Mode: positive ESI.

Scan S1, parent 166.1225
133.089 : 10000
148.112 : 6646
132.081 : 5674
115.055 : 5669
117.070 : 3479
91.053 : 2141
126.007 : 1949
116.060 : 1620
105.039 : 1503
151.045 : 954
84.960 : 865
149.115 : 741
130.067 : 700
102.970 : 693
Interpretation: Composition C10H16NO+; not identified further. Class: Benzene and substituted derivatives. Retention time: 51 s.

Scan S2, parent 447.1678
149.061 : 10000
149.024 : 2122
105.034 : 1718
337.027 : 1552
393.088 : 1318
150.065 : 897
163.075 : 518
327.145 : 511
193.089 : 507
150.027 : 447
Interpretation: Composition C23H27O9+; not identified further. This ion alone may not settle the call. Retention time: 309 s.

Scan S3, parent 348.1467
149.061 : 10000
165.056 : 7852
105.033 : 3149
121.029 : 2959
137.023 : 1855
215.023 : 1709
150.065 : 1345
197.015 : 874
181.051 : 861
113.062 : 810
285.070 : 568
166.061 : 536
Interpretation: C18H22NO6+; most likely C18H18O6 as [M+NH4]+. No structure assigned. Class: Benzene and substituted derivatives. Retention time: 316 s.
Possible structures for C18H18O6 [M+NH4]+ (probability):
  O=C(OCCOCCOC(=O)c1ccc(O)cc1)c1ccccc1 (in silico) (12%)
  O=C(OCCOCCOC(=O)c1ccccc1O)c1ccccc1 (in silico) (4%)
  O=C(OCCOCCOC(=O)c1cccc(O)c1)c1ccccc1 (in silico) (4%)
  none of these (80%)

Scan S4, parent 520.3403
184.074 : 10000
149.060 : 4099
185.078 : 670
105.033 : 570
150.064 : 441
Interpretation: Composition C26H51NO7P+; not identified further. Class: Glycerophospholipids. Retention time: 374 s.

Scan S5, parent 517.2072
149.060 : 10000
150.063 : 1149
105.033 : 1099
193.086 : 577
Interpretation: Composition C27H33O10+; not identified further. This ion alone may not settle the call. Retention time: 387 s.

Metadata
Source: Homo sapiens
Mass spectrometer: maXis
Preparation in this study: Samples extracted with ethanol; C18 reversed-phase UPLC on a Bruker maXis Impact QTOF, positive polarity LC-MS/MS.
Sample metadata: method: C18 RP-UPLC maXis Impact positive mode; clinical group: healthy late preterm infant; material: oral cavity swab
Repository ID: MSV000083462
